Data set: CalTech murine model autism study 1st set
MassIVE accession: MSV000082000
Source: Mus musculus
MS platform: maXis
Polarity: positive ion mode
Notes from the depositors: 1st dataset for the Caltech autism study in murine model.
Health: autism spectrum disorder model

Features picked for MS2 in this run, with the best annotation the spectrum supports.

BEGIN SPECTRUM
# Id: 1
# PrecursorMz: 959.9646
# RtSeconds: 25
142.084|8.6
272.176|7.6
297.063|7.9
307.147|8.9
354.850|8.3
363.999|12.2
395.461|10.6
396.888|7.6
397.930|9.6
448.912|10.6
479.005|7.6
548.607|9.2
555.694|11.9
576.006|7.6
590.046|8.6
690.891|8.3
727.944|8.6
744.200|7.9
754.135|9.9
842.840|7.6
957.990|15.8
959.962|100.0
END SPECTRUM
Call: Not annotated.

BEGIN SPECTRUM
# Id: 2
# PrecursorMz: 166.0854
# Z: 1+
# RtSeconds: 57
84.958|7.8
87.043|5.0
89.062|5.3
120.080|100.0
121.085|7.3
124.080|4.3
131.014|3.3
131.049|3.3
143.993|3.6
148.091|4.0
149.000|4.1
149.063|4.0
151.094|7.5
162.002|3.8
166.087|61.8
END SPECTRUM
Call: Composition C9H12NO2+; not identified further. Estimated probability 0.98.
Chance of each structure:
30% Cinnamic acid, O=C(O)C=Cc1ccccc1 as [M+NH4]+
7% Phenylalanine, NC(Cc1ccccc1)C(=O)O as [M+H]+
63% none of these
Assigned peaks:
166.087 = C9H12NO2+ precursor
120.080 = C8H10N+
87.043 = C4H7O2+

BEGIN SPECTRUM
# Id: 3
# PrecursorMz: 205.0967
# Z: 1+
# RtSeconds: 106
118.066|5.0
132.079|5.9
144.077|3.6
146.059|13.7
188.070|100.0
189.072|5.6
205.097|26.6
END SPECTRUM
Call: Tryptophan, C11H12N2O2, [M+H]+, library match (level 2). SMILES NC(Cc1c[nH]c2ccccc12)C(=O)O Alternative with the same formula: O=C(O)CNCc1c[nH]c2ccccc12. Class: Indoles and derivatives.
Assigned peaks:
205.097 = C11H13N2O2+ precursor
188.070 = C11H10NO2+
146.059 = C9H8NO+
118.066 = C8H8N+

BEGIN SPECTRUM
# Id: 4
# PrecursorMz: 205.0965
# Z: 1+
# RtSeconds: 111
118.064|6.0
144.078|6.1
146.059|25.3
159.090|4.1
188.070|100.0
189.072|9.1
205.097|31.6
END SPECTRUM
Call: Level 2: Tryptophan | C11H12N2O2 | [M+H]+ | NC(Cc1c[nH]c2ccccc12)C(=O)O Ambiguous: O=C(O)CNCc1c[nH]c2ccccc12 fits too. Compound class: Organoheterocyclic compounds / Indoles and derivatives.
Assigned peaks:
205.097 = C11H13N2O2+ precursor
188.070 = C11H10NO2+
159.090 = C10H11N2+
146.059 = C9H8NO+
118.064 = C8H8N+

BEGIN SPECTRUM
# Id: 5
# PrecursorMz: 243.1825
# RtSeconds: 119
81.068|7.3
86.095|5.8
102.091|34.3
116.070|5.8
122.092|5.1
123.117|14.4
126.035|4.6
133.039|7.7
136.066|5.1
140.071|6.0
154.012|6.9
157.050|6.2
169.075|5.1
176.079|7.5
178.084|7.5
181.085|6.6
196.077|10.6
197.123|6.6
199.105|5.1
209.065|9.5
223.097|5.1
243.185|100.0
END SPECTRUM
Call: No annotation.

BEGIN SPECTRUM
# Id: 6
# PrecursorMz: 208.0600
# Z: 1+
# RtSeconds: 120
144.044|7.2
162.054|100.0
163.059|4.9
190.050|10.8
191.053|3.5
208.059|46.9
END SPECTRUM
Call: Ion C10H10NO4+, likely [M+H]+ of C10H9NO4; structure open. Estimated probability 0.98.
Chance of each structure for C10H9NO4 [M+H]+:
8% 2-(6-hydroxy-2-oxo-1,3-dihydroindol-3-yl)acetic acid, O=C(O)CC1C(=O)Nc2cc(O)ccc21
7% 2-(7-hydroxy-2-oxo-1,3-dihydroindol-3-yl)acetic acid, O=C(O)CC1C(=O)Nc2c(O)cccc21
5% 2-(5-hydroxy-2-oxo-1,3-dihydroindol-3-yl)acetic acid, O=C(O)CC1C(=O)Nc2ccc(O)cc21 (in silico)
80% none of these
Assigned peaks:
208.059 = C10H10NO4+ precursor
190.050 = C10H8NO3+
162.054 = C9H8NO2+
144.044 = C9H6NO+

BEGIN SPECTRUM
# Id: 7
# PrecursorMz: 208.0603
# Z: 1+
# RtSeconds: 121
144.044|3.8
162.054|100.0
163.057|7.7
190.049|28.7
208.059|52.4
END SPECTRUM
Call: Composition C10H10NO4+; not identified further. Estimated probability 1.00.
Assigned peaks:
208.059 = C10H10NO4+ precursor
190.049 = C10H8NO3+
162.054 = C9H8NO2+

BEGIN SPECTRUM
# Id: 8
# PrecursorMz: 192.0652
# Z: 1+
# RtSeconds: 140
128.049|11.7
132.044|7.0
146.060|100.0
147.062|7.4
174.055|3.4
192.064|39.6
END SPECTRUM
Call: Composition C10H10NO3+; not identified further. Estimated probability 1.00.
Assigned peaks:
146.060 = C9H8NO+
132.044 = C8H6NO+
128.049 = C9H6N+

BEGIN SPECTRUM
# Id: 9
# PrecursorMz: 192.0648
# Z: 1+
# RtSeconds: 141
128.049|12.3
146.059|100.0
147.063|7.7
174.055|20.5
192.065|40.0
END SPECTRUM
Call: Composition C10H10NO3+; not identified further. Class: Indoles and derivatives. Estimated probability 1.00.
Assigned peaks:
192.065 = C10H10NO3+ precursor
174.055 = C10H8NO2+
146.059 = C9H8NO+
128.049 = C9H6N+

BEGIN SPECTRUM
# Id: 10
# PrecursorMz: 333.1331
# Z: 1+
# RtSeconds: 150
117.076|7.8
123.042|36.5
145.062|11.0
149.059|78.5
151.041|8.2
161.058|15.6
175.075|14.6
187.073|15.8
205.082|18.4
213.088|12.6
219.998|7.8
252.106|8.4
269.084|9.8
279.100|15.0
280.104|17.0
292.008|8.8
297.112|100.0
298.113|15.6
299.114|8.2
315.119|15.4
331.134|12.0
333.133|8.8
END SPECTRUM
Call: Composition C18H21O6+; not identified further. Estimated probability 0.93.
Assigned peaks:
333.133 = C18H21O6+ precursor
297.112 = C18H17O4+
279.100 = C18H15O3+
175.075 = C11H11O2+
149.059 = C9H9O2+

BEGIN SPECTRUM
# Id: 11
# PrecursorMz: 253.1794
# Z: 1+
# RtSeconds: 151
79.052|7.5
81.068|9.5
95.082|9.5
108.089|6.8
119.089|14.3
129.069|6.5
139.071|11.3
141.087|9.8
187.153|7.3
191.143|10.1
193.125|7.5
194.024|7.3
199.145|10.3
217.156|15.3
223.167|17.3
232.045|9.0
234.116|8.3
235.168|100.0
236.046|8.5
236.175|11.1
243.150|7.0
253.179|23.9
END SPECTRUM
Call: Composition C15H25O3+; not identified further. Estimated probability 0.99.
Assigned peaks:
253.179 = C15H25O3+ precursor
235.168 = C15H23O2+
191.143 = C13H19O+
129.069 = C10H9+

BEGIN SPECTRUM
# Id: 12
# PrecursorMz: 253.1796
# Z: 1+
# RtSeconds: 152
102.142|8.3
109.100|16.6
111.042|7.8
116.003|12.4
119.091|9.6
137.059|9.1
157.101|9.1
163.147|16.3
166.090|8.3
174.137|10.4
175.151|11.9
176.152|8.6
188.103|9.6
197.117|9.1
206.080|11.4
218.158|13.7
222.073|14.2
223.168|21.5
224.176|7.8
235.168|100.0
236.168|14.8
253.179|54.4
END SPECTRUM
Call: Composition C15H25O3+; not identified further. Estimated probability 0.99.
Assigned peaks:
253.179 = C15H25O3+ precursor
235.168 = C15H23O2+
223.168 = C14H23O2+
197.117 = C11H17O3+
163.147 = C12H19+
157.101 = C12H13+
137.059 = C8H9O2+
109.100 = C8H13+

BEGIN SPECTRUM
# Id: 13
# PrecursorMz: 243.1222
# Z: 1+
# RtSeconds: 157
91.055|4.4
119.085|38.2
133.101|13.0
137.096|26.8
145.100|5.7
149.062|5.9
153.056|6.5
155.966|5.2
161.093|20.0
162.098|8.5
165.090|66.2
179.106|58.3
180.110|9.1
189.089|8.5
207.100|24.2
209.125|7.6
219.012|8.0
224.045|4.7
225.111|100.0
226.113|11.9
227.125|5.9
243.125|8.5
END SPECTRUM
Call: Composition C12H19O5+; not identified further. Another ion of the same compound would help confirm this. Estimated probability 0.96.
Assigned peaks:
243.125 = C12H19O5+ precursor
225.111 = C12H17O4+
207.100 = C12H15O3+
179.106 = C11H15O2+
165.090 = C10H13O2+
137.096 = C9H13O+
133.101 = C10H13+
119.085 = C9H11+
91.055 = C7H7+

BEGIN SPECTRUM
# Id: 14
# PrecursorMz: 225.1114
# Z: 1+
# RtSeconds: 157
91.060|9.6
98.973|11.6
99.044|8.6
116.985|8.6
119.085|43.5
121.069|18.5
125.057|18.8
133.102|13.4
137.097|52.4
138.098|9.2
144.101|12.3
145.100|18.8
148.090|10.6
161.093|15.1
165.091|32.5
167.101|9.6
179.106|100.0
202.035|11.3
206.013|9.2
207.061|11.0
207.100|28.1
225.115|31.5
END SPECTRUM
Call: Composition C12H17O4+; not identified further. Estimated probability 0.97.
Assigned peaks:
207.100 = C12H15O3+
179.106 = C11H15O2+
165.091 = C10H13O2+
145.100 = C11H13+
119.085 = C9H11+
99.044 = C5H7O2+

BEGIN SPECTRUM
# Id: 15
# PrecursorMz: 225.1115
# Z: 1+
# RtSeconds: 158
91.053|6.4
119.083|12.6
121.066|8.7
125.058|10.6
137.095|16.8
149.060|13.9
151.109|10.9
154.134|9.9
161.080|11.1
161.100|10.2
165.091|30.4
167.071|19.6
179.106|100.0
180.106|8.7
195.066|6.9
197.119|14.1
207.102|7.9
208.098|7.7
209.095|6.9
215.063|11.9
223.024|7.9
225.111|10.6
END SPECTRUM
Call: Composition C12H17O4+; not identified further. Estimated probability 0.99.
Assigned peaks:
225.111 = C12H17O4+ precursor
179.106 = C11H15O2+
165.091 = C10H13O2+
161.080 = C7H13O4+
149.060 = C9H9O2+
137.095 = C9H13O+
91.053 = C7H7+

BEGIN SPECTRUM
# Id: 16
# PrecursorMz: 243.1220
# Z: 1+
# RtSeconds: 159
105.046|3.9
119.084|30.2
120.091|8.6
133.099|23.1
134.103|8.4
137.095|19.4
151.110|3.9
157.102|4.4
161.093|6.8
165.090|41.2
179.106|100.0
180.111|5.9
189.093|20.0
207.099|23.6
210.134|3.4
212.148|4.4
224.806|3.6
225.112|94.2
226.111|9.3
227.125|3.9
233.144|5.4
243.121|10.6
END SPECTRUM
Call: Composition C12H19O5+; not identified further. Another ion of the same compound would help confirm this. Estimated probability 0.98.
Assigned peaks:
243.121 = C12H19O5+ precursor
225.112 = C12H17O4+
179.106 = C11H15O2+
165.090 = C10H13O2+
137.095 = C9H13O+

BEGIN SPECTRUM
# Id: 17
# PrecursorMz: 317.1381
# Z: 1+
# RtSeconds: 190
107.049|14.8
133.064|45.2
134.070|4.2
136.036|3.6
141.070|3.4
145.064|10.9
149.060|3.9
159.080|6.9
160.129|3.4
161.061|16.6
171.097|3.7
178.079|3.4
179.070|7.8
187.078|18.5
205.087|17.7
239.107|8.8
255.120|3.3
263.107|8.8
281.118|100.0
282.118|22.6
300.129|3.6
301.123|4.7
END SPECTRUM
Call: Ion C18H21O5+, likely [M+H]+ of C18H20O5; structure open. Estimated probability 0.97.
Assigned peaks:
281.118 = C18H17O3+
263.107 = C18H15O2+
179.070 = C10H11O3+
159.080 = C11H11O+
145.064 = C10H9O+
133.064 = C9H9O+
107.049 = C7H7O+

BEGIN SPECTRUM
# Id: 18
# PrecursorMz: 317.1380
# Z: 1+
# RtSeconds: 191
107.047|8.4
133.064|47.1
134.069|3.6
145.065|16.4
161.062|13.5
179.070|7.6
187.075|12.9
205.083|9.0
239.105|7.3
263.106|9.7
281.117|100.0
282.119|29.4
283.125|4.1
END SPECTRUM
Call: Ion C18H21O5+, likely [M+H]+ of C18H20O5; structure open. Estimated probability 0.98.
Assigned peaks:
281.117 = C18H17O3+
263.106 = C18H15O2+
239.105 = C16H15O2+
187.075 = C12H11O2+
179.070 = C10H11O3+
145.065 = C10H9O+
133.064 = C9H9O+

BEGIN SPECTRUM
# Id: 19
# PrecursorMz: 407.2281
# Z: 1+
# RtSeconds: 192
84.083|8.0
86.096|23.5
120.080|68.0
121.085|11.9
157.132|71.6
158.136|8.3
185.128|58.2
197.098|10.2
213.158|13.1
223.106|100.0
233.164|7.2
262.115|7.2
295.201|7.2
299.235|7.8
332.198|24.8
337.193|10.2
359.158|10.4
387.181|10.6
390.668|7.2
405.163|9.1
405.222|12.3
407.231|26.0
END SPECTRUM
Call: Ion C20H31N4O5+, likely [M+H]+ of C20H30N4O5; structure open. Class: Polypeptides. Estimated probability 0.93.
Chance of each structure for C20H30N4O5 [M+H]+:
15% CC(C)CC(NC(=O)C(C)N)C(=O)NC(Cc1ccccc1)C(=O)NCC(=O)O (in silico)
5% CCC(C)C(NC(=O)C(C)N)C(=O)NC(Cc1ccccc1)C(=O)NCC(=O)O (in silico)
80% none of these
Assigned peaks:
407.231 = C20H31N4O5+ precursor
295.201 = C16H27N2O3+
233.164 = C14H21N2O+
223.106 = C11H15N2O3+
213.158 = C11H21N2O2+
185.128 = C9H17N2O2+
157.132 = C8H17N2O+
120.080 = C8H10N+
86.096 = C5H12N+

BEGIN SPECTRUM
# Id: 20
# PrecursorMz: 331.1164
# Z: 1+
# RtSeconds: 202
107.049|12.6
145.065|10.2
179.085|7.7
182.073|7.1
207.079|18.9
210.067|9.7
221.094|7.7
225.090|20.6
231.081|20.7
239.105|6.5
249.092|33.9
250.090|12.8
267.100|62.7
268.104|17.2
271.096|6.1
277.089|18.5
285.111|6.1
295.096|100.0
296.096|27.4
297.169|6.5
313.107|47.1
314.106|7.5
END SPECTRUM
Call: Composition C18H19O6+; not identified further. Estimated probability 0.94.
Assigned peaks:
313.107 = C18H17O5+
295.096 = C18H15O4+
285.111 = C17H17O4+
271.096 = C16H15O4+
267.100 = C17H15O3+
239.105 = C16H15O2+
225.090 = C15H13O2+
221.094 = C16H13O+
207.079 = C15H11O+
179.085 = C14H11+
145.065 = C10H9O+
107.049 = C7H7O+

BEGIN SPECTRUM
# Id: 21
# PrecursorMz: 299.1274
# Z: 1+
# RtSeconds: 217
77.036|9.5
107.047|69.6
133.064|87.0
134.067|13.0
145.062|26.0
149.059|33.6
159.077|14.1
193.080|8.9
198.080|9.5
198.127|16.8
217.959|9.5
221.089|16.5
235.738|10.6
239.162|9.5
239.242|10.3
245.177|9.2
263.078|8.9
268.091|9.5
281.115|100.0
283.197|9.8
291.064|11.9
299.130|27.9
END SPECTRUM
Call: Composition C18H19O4+; not identified further. Estimated probability 1.00.
Chance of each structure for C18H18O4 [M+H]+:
35% Enterolactone, O=C1OCC(Cc2cccc(O)c2)C1Cc1cccc(O)c1
5% 3,4-bis[(4-hydroxyphenyl)methyl]oxolan-2-one, O=C1OCC(Cc2ccc(O)cc2)C1Cc1ccc(O)cc1
60% none of these
Assigned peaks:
299.130 = C18H19O4+ precursor
281.115 = C18H17O3+
149.059 = C9H9O2+
133.064 = C9H9O+

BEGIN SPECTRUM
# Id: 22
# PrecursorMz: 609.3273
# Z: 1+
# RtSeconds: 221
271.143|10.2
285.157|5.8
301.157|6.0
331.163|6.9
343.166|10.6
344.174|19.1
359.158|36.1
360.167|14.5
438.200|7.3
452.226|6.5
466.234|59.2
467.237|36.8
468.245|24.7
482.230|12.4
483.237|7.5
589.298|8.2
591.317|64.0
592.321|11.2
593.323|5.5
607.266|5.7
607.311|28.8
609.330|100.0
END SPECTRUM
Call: Ion C33H45N4O7+, likely [M+H]+ of C33H44N4O7; structure open. Class: Tetrapyrroles and derivatives. Estimated probability 0.94.
Assigned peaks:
609.330 = C33H45N4O7+ precursor
591.317 = C33H43N4O6+
483.237 = C28H35O7+
482.230 = C31H32NO4+
452.226 = C21H32N4O7+•
438.200 = C24H28N3O5+
360.167 = C19H24N2O5+•
359.158 = C19H23N2O5+
344.174 = C22H22N3O+
343.166 = C22H21N3O+•
331.163 = C18H23N2O4+
271.143 = C16H19N2O2+

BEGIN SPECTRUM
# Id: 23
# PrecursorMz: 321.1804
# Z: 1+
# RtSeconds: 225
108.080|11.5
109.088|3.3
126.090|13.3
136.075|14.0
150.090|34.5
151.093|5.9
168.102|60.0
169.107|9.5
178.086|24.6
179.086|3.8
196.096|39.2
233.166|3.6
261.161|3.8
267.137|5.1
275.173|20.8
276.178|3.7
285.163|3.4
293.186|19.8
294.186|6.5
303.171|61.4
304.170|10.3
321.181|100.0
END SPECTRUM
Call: Ion C17H25N2O4+, likely [M+H]+ of C17H24N2O4; structure open. Estimated probability 0.89.
Assigned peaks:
321.181 = C17H25N2O4+ precursor
303.171 = C17H23N2O3+
293.186 = C16H25N2O3+
196.096 = C10H14NO3+
179.086 = C14H11+
178.086 = C10H12NO2+
168.102 = C9H14NO2+
150.090 = C9H12NO+
136.075 = C8H10NO+
126.090 = C7H12NO+
108.080 = C7H10N+

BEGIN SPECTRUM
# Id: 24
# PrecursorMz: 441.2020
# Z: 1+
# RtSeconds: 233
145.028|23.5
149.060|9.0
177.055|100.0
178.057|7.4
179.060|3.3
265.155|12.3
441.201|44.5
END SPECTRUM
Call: Level 3: C24H28N2O6 | [M+H]+ | Diferuloyl putrescine or isomer | COc1cc(C=CC(=O)NCCCCNC(=O)C=Cc2ccc(O)c(OC)c2)ccc1O. Compound class: Benzenoids > Phenols.
Assigned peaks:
441.201 = C24H29N2O6+ precursor
265.155 = C14H21N2O3+
177.055 = C10H9O3+
149.060 = C9H9O2+
145.028 = C9H5O2+

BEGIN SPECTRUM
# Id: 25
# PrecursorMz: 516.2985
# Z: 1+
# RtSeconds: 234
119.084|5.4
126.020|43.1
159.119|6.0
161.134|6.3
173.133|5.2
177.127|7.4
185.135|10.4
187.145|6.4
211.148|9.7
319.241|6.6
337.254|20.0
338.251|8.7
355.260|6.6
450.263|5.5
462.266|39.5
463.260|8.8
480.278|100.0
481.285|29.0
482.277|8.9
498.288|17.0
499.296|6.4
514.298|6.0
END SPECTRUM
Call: taurohyocholic acid, CC(CCC(=O)NCCS(=O)(=O)O)C1CCC2C3C(O)C(O)C4CC(O)CCC4(C)C3CCC12C or a close isomer (C26H45NO7S, [M+H]+). Class: Steroids and steroid derivatives. Estimated probability 0.91.
Chance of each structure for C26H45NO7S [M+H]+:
27% taurohyocholic acid, CC(CCC(=O)NCCS(=O)(=O)O)C1CCC2C3C(O)C(O)C4CC(O)CCC4(C)C3CCC12C
7% CC(CCC(=O)NCCS(=O)(=O)O)C1CCC2C3CC(O)C4CC(O)CCC4(C)C3CC(O)C12C
5% CC(CCC(=O)NCCS(=O)(=O)O)C1CCC2C3(O)CCC4CC(O)CCC4(C)C3CC(O)C12C
61% none of these
Assigned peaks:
498.288 = C26H44NO6S+
481.285 = C26H43NO5S+•
480.278 = C26H42NO5S+
462.266 = C26H40NO4S+
355.260 = C24H35O2+
338.251 = C20H36NOS+
337.254 = C21H37OS+
319.241 = C24H31+
211.148 = C16H19+
185.135 = C11H21S+
177.127 = C12H17O+
173.133 = C13H17+
159.119 = C9H19S+
119.084 = C9H11+
